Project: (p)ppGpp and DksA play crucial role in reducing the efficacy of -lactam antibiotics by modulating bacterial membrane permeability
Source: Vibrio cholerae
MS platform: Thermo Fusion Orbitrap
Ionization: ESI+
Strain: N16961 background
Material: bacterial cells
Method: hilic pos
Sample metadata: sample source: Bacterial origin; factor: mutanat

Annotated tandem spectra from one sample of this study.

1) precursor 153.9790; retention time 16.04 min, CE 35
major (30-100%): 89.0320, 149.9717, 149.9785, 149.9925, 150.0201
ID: No annotation.

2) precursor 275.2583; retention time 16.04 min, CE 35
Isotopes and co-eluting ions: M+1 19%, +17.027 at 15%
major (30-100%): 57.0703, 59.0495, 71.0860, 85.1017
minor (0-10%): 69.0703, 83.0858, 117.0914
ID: C16H35O3+; most likely C16H34O3 as [M+H]+. No structure assigned. (p = 0.99).
Peak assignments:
- 57.0703 C4H9+
- 59.0495 C3H7O+
- 71.0860 C5H11+
- 85.1017 C6H13+ (loss of C10H22O3)
- 117.0914 C6H13O2+ (loss of C10H22O)
Candidates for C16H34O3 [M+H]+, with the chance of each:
- 1-(1-decoxypropan-2-yloxy)propan-2-ol, CCCCCCCCCCOCC(C)OCC(C)O (11%)
- CC(C)CCCC(C)CCOCC(C)OCC(C)O (in silico) (8%)
- other (81%)

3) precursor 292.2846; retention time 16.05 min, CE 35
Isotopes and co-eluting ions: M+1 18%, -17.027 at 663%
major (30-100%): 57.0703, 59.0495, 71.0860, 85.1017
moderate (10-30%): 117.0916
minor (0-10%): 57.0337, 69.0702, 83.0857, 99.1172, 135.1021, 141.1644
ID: C16H38NO3+; most likely C16H34O3 as [M+NH4]+. No structure assigned. (p = 0.95).
Peak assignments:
- 57.0337 C3H5O+
- 57.0703 C4H9+
- 59.0495 C3H7O+
- 71.0860 C5H11+
- 85.1017 C6H13+
- 117.0916 C6H13O2+ (loss of C10H25NO)
- 135.1021 C6H15O3+ (loss of C10H23N)

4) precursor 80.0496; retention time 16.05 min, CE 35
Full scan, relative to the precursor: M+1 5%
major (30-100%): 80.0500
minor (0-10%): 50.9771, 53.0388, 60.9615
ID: Ion formula C5H6N+; adduct and structure open. (p = 1.00).
Peak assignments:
- 53.0388 C4H5+ (loss of HCN)
- 80.0500 C5H6N+ (precursor)

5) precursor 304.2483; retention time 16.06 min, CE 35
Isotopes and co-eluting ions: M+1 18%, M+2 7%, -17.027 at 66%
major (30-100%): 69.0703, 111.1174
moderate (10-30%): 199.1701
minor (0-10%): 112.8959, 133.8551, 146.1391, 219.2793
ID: [M+NH4]+ of C16H30O4: 2,2,4-Trimethyl-1,3-pentadienol diisobutyrate, CC(C)C(=O)OCC(C)(C)C(OC(=O)C(C)C)C(C)C. Likely class: Carboxylic acids and derivatives. (p = 0.91).
Peak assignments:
- 69.0703 C5H9+
- 111.1174 C8H15+ (loss of C8H19NO4)
- 199.1701 C12H23O2+ (loss of C4H11NO2)
Candidates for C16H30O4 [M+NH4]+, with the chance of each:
- 2,2,4-Trimethyl-1,3-pentadienol diisobutyrate, CC(C)C(=O)OCC(C)(C)C(OC(=O)C(C)C)C(C)C (91%)
- other (9%)

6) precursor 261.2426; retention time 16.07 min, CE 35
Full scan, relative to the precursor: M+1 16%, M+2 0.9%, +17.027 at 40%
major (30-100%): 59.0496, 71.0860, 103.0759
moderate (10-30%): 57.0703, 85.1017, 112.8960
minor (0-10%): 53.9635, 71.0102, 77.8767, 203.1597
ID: C15H33O3+; most likely C15H32O3 as [M+H]+. No structure assigned. Likely class: Organooxygen compounds. (p = 0.97).
Peak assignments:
- 57.0703 C4H9+
- 59.0496 C3H7O+
- 71.0860 C5H11+ (loss of C10H22O3)
- 85.1017 C6H13+ (loss of C9H20O3)
- 103.0759 C5H11O2+ (loss of C10H22O)
Candidates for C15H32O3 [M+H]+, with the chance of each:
- 1-[2-(2-methoxyethoxy)ethoxy]decane, CCCCCCCCCCOCCOCCOC (45%)
- other (55%)

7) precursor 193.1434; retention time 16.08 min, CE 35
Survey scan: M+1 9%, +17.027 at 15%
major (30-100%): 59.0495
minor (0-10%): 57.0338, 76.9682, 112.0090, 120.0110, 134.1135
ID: C9H21O4+; most likely C9H20O4 as [M+H]+. No structure assigned. Likely class: Organooxygen compounds. (p = 0.97).
Peak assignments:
- 57.0338 C3H5O+ (loss of C6H16O3)
- 59.0495 C3H7O+ (loss of C6H14O3)
Candidates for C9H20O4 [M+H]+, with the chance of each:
- 2-[2-(2-hydroxypropoxy)propoxy]propan-1-ol, CC(O)COC(C)COC(C)CO (19%)
- 1-[2-(2-hydroxypropoxy)propoxy]propan-2-ol, CC(O)COCC(C)OCC(C)O (10%)
- 3-[3-(3-hydroxypropoxy)propoxy]propan-1-ol, OCCCOCCCOCCCO (7%)
- other (64%)

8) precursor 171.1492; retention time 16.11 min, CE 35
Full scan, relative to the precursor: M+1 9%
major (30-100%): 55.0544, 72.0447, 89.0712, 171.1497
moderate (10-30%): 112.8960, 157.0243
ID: C9H19N2O+; most likely C9H18N2O as [M+H]+. No structure assigned. (p = 0.95).
Peak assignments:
- 55.0544 C4H7+ (loss of C5H12N2O)
- 72.0447 C3H6NO+ (loss of C6H13N)
- 89.0712 C3H9N2O+ (loss of C6H10)
- 171.1497 C9H19N2O+ (precursor)
Candidates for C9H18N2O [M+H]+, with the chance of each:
- 3-Cyclohexyl-1,1-dimethylurea, CN(C)C(=O)NC1CCCCC1 (25%)
- other (75%)

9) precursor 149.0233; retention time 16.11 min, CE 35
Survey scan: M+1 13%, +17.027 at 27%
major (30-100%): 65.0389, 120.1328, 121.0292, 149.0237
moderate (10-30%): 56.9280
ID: Ion formula C8H5O3+; adduct and structure open. (p = 1.00).
Peak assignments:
- 65.0389 C5H5+ (loss of C3O3)
- 121.0292 C7H5O2+ (loss of CO)
- 149.0237 C8H5O3+ (precursor)

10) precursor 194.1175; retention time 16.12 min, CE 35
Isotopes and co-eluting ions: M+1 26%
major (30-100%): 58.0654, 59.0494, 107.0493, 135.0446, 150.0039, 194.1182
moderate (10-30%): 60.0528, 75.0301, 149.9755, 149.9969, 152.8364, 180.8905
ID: Ion formula C11H16NO2+; adduct and structure open. (p = 1.00).
Peak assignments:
- 58.0654 C3H8N+ (loss of C8H8O2)
- 59.0494 C3H7O+ (loss of C8H9NO)
- 107.0493 C7H7O+ (loss of C4H9NO)
- 135.0446 C8H7O2+ (loss of C3H9N)
- 194.1182 C11H16NO2+ (precursor)
Candidates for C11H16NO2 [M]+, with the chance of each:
- (4-carboxyphenyl)methyl-trimethylazanium, C[N+](C)(C)Cc1ccc(C(=O)O)cc1 (22%)
- other (78%)

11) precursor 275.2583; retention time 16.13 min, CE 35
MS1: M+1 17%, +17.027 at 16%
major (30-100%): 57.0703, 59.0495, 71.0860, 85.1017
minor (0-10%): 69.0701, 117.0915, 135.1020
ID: C16H35O3+; most likely C16H34O3 as [M+H]+. No structure assigned. (p = 0.99).
Peak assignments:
- 57.0703 C4H9+
- 59.0495 C3H7O+
- 69.0701 C5H9+
- 71.0860 C5H11+
- 85.1017 C6H13+ (loss of C10H22O3)
- 117.0915 C6H13O2+ (loss of C10H22O)
Candidates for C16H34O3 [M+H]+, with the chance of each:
- 1-(1-decoxypropan-2-yloxy)propan-2-ol, CCCCCCCCCCOCC(C)OCC(C)O (11%)
- CC(C)CCCC(C)CCOCC(C)OCC(C)O (in silico) (8%)
- other (81%)

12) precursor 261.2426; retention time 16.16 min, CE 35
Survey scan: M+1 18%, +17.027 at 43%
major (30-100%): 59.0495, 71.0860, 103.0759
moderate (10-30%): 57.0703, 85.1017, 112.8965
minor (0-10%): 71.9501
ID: C15H33O3+; most likely C15H32O3 as [M+H]+. No structure assigned. Likely class: Organooxygen compounds. (p = 0.97).
Peak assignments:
- 57.0703 C4H9+
- 59.0495 C3H7O+
- 71.0860 C5H11+ (loss of C10H22O3)
- 85.1017 C6H13+ (loss of C9H20O3)
- 103.0759 C5H11O2+ (loss of C10H22O)
Candidates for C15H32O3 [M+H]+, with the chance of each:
- 1-[2-(2-methoxyethoxy)ethoxy]decane, CCCCCCCCCCOCCOCCOC (45%)
- other (55%)

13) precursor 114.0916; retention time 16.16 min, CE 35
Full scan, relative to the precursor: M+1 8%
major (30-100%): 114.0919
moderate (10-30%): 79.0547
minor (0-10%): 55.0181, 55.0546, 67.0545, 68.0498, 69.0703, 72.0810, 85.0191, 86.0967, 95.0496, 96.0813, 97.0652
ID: Ion formula C6H12NO+; adduct and structure open. (p = 1.00).
Peak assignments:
- 55.0181 C3H3O+ (loss of C3H9N)
- 55.0546 C4H7+ (loss of C2H5NO)
- 67.0545 C5H7+ (loss of CH5NO)
- 68.0498 C4H6N+ (loss of C2H6O)
- 69.0703 C5H9+ (loss of CH3NO)
- 72.0810 C4H10N+ (loss of C2H2O)
- 79.0547 C6H7+ (loss of H2O + NH3)
- 86.0967 C5H12N+ (loss of CO)
- 96.0813 C6H10N+ (loss of H2O)
- 97.0652 C6H9O+ (loss of NH3)
- 114.0919 C6H12NO+ (precursor)

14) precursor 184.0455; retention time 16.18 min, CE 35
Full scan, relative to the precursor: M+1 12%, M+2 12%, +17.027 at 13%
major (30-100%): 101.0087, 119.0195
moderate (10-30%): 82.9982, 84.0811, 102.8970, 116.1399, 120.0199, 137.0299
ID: Unknown.

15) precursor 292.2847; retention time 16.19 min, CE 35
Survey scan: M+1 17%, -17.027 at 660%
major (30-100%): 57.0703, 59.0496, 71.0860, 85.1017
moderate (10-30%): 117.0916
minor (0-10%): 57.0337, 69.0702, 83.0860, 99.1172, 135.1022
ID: C16H38NO3+; most likely C16H34O3 as [M+NH4]+. No structure assigned. (p = 0.95).
Peak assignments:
- 57.0703 C4H9+
- 59.0496 C3H7O+
- 71.0860 C5H11+
- 85.1017 C6H13+
- 117.0916 C6H13O2+ (loss of C10H25NO)
- 135.1022 C6H15O3+ (loss of C10H23N)

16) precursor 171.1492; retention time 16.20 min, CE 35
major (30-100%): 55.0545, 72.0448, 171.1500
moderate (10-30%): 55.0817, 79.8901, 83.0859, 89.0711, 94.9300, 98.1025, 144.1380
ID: C9H19N2O+; most likely C9H18N2O as [M+H]+. No structure assigned. (p = 0.94).
Peak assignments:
- 55.0545 C4H7+ (loss of C5H12N2O)
- 72.0448 C3H6NO+ (loss of C6H13N)
- 83.0859 C6H11+ (loss of C3H8N2O)
- 89.0711 C3H9N2O+ (loss of C6H10)
- 144.1380 C8H18NO+ (loss of HCN)
- 171.1500 C9H19N2O+ (precursor)
Candidates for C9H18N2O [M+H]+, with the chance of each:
- 3-Cyclohexyl-1,1-dimethylurea, CN(C)C(=O)NC1CCCCC1 (25%)
- other (75%)

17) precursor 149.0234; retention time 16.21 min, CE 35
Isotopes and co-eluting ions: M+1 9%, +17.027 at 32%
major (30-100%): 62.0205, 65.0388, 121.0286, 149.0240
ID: Ion formula C8H5O3+; adduct and structure open. (p = 1.00).
Peak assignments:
- 65.0388 C5H5+ (loss of C3O3)
- 121.0286 C7H5O2+ (loss of CO)
- 149.0240 C8H5O3+ (precursor)

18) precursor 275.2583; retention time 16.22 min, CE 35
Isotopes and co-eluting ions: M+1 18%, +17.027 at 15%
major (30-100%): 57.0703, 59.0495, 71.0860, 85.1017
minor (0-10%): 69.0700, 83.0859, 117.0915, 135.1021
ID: C16H35O3+; most likely C16H34O3 as [M+H]+. No structure assigned. (p = 0.99).
Peak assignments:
- 57.0703 C4H9+
- 59.0495 C3H7O+
- 71.0860 C5H11+
- 85.1017 C6H13+ (loss of C10H22O3)
- 117.0915 C6H13O2+ (loss of C10H22O)
Candidates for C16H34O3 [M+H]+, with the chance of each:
- 1-(1-decoxypropan-2-yloxy)propan-2-ol, CCCCCCCCCCOCC(C)OCC(C)O (11%)
- CC(C)CCCC(C)CCOCC(C)OCC(C)O (in silico) (8%)
- other (81%)

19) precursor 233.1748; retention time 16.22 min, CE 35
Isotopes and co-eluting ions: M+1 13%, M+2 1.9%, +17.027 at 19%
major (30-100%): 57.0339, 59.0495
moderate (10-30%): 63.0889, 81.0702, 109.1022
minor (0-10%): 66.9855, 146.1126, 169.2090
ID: Ion formula C12H25O4+; adduct and structure open. (p = 0.98).
Peak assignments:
- 57.0339 C3H5O+ (loss of C9H20O3)
- 59.0495 C3H7O+ (loss of C9H18O3)
- 81.0702 C6H9+ (loss of C6H16O4)
- 109.1022 C8H13+ (loss of C4H12O4)
Candidates, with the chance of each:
- C=CCOCC(C)OCC(C)OCC(C)O as [M+H]+ (5%)
- Tetrapropylene glycol, CC(O)COC(C)COC(C)COC(C)CO as [M+H-H2O]+ (5%)
- other (90%)

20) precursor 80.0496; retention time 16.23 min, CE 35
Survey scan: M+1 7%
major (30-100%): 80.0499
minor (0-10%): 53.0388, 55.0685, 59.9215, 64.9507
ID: Ion formula C5H6N+; adduct and structure open. (p = 1.00).
Peak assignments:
- 53.0388 C4H5+ (loss of HCN)
- 80.0499 C5H6N+ (precursor)

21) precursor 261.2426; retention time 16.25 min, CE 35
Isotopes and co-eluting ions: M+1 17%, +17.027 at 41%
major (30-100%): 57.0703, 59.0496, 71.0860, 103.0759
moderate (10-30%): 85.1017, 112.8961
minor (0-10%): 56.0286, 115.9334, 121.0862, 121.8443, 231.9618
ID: C15H33O3+; most likely C15H32O3 as [M+H]+. No structure assigned. Likely class: Organooxygen compounds. (p = 0.97).
Peak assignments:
- 57.0703 C4H9+
- 59.0496 C3H7O+
- 71.0860 C5H11+ (loss of C10H22O3)
- 85.1017 C6H13+ (loss of C9H20O3)
- 103.0759 C5H11O2+ (loss of C10H22O)
- 121.0862 C5H13O3+ (loss of C10H20)
Candidates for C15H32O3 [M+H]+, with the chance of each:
- 1-[2-(2-methoxyethoxy)ethoxy]decane, CCCCCCCCCCOCCOCCOC (45%)
- other (55%)

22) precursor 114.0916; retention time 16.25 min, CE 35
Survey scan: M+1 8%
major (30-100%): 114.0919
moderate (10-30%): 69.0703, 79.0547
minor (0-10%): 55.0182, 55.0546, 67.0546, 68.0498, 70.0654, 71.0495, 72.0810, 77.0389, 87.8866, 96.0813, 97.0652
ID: Ion formula C6H12NO+; adduct and structure open. (p = 1.00).
Peak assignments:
- 55.0182 C3H3O+ (loss of C3H9N)
- 55.0546 C4H7+ (loss of C2H5NO)
- 67.0546 C5H7+ (loss of CH5NO)
- 68.0498 C4H6N+ (loss of C2H6O)
- 69.0703 C5H9+ (loss of CH3NO)
- 70.0654 C4H8N+ (loss of C2H4O)
- 71.0495 C4H7O+ (loss of C2H5N)
- 72.0810 C4H10N+ (loss of C2H2O)
- 79.0547 C6H7+ (loss of H2O + NH3)
- 96.0813 C6H10N+ (loss of H2O)
- 97.0652 C6H9O+ (loss of NH3)
- 114.0919 C6H12NO+ (precursor)

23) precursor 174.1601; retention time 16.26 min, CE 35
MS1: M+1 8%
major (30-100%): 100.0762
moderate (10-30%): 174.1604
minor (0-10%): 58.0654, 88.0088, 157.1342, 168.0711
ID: C8H20N3O+; most likely C8H19N3O as [M+H]+. No structure assigned. Likely class: Carboxylic acids and derivatives. (p = 0.98).
Peak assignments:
- 58.0654 C3H8N+ (loss of C5H12N2O)
- 100.0762 C5H10NO+ (loss of C3H10N2)
- 157.1342 C8H17N2O+ (loss of NH3)
- 174.1604 C8H20N3O+ (precursor)

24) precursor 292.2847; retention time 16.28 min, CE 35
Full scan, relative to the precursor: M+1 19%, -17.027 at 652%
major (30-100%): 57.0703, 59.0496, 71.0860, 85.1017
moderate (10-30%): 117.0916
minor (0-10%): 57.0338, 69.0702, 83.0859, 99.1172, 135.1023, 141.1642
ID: C16H38NO3+; most likely C16H34O3 as [M+NH4]+. No structure assigned. (p = 0.95).
Peak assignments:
- 57.0703 C4H9+
- 59.0496 C3H7O+
- 71.0860 C5H11+
- 85.1017 C6H13+
- 117.0916 C6H13O2+ (loss of C10H25NO)
- 135.1023 C6H15O3+ (loss of C10H23N)

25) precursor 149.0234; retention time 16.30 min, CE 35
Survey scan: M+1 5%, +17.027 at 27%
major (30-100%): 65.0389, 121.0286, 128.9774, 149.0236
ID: Ion formula C8H5O3+; adduct and structure open. (p = 1.00).
Peak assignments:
- 65.0389 C5H5+ (loss of C3O3)
- 121.0286 C7H5O2+ (loss of CO)
- 149.0236 C8H5O3+ (precursor)

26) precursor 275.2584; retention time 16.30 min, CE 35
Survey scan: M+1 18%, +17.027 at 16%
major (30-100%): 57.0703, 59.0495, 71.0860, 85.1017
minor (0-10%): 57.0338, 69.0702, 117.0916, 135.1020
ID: C16H35O3+; most likely C16H34O3 as [M+H]+. No structure assigned. (p = 0.99).
Peak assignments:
- 57.0703 C4H9+
- 59.0495 C3H7O+
- 71.0860 C5H11+
- 85.1017 C6H13+ (loss of C10H22O3)
- 117.0916 C6H13O2+ (loss of C10H22O)
Candidates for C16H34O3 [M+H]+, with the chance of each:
- 1-(1-decoxypropan-2-yloxy)propan-2-ol, CCCCCCCCCCOCC(C)OCC(C)O (11%)
- CC(C)CCCC(C)CCOCC(C)OCC(C)O (in silico) (8%)
- other (81%)

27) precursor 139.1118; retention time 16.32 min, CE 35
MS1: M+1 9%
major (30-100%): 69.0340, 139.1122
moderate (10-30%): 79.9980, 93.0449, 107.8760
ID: Ion formula C9H15O+; adduct and structure open. (p = 1.00).
Peak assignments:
- 69.0340 C4H5O+ (loss of C5H10)
- 139.1122 C9H15O+ (precursor)
Candidates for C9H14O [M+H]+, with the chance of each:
- Isophorone, CC1=CC(=O)CC(C)(C)C1 (37%)
- other (63%)

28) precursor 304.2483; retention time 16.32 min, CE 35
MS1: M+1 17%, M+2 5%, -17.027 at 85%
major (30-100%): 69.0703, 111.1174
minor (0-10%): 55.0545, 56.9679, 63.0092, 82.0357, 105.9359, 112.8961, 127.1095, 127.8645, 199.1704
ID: [M+NH4]+ of C16H30O4: 2,2,4-Trimethyl-1,3-pentadienol diisobutyrate, CC(C)C(=O)OCC(C)(C)C(OC(=O)C(C)C)C(C)C. Likely class: Carboxylic acids and derivatives. (p = 0.90).
Peak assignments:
- 55.0545 C4H7+
- 69.0703 C5H9+
- 111.1174 C8H15+ (loss of C8H19NO4)
- 199.1704 C12H23O2+ (loss of C4H11NO2)
Candidates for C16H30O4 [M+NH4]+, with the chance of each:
- 2,2,4-Trimethyl-1,3-pentadienol diisobutyrate, CC(C)C(=O)OCC(C)(C)C(OC(=O)C(C)C)C(C)C (90%)
- other (10%)

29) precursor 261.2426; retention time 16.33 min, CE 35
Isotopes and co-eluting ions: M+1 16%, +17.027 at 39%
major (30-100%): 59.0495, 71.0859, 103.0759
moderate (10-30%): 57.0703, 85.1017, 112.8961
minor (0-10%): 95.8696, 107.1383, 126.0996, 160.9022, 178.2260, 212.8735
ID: C15H33O3+; most likely C15H32O3 as [M+H]+. No structure assigned. Likely class: Organooxygen compounds. (p = 0.97).
Peak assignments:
- 57.0703 C4H9+
- 59.0495 C3H7O+
- 71.0859 C5H11+ (loss of C10H22O3)
- 85.1017 C6H13+ (loss of C9H20O3)
- 103.0759 C5H11O2+ (loss of C10H22O)
Candidates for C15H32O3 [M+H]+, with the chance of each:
- 1-[2-(2-methoxyethoxy)ethoxy]decane, CCCCCCCCCCOCCOCCOC (45%)
- other (55%)

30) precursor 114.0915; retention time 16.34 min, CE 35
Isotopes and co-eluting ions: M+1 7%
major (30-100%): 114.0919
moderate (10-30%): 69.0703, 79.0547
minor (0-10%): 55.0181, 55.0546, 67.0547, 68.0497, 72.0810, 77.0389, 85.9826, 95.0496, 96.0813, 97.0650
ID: Ion formula C6H12NO+; adduct and structure open. (p = 1.00).
Peak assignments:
- 55.0181 C3H3O+ (loss of C3H9N)
- 55.0546 C4H7+ (loss of C2H5NO)
- 67.0547 C5H7+ (loss of CH5NO)
- 68.0497 C4H6N+ (loss of C2H6O)
- 69.0703 C5H9+ (loss of CH3NO)
- 72.0810 C4H10N+ (loss of C2H2O)
- 79.0547 C6H7+ (loss of H2O + NH3)
- 96.0813 C6H10N+ (loss of H2O)
- 97.0650 C6H9O+ (loss of NH3)
- 114.0919 C6H12NO+ (precursor)

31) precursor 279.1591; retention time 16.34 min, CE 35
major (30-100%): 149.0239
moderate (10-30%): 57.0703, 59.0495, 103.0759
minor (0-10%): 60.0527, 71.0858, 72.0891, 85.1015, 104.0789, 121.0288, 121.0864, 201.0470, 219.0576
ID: Ion formula C16H23O4+; adduct and structure open. Likely class: Benzene and substituted derivatives. (p = 1.00).
Peak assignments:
- 57.0703 C4H9+
- 59.0495 C3H7O+
- 71.0858 C5H11+
- 85.1015 C6H13+ (loss of C10H10O4)
- 103.0759 C5H11O2+ (loss of C11H12O2)
- 121.0288 C7H5O2+ (loss of C9H18O2)
- 149.0239 C8H5O3+ (loss of C8H18O)
Candidates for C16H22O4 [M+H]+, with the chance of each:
- Dibutyl phthalate, CCCCOC(=O)c1ccccc1C(=O)OCCCC (30%)
- Octyl hydrogen phthalate, CCCCCCCCOC(=O)c1ccccc1C(=O)O (8%)
- Diisobutyl phthalate, CC(C)COC(=O)c1ccccc1C(=O)OCC(C)C (6%)
- other (56%)

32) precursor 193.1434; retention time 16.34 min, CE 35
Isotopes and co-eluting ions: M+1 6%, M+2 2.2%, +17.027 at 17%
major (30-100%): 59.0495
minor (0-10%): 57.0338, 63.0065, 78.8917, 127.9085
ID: Ion formula C9H21O4+; adduct and structure open. (p = 0.93).
Peak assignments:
- 57.0338 C3H5O+ (loss of C6H16O3)
- 59.0495 C3H7O+ (loss of C6H14O3)
Candidates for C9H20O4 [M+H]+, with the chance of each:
- 2-[2-(2-hydroxypropoxy)propoxy]propan-1-ol, CC(O)COC(C)COC(C)CO (28%)
- CC(CO)OCCCOCCCO (in silico) (4%)
- CCOCCC(OCC)OCCO (in silico) (3%)
- other (65%)

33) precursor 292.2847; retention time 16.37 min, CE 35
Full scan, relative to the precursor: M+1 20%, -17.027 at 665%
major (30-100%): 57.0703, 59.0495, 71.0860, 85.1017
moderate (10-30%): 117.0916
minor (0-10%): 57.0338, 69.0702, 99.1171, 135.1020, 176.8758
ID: C16H38NO3+; most likely C16H34O3 as [M+NH4]+. No structure assigned. (p = 0.95).
Peak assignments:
- 57.0703 C4H9+
- 59.0495 C3H7O+
- 71.0860 C5H11+
- 85.1017 C6H13+
- 117.0916 C6H13O2+ (loss of C10H25NO)
- 135.1020 C6H15O3+ (loss of C10H23N)
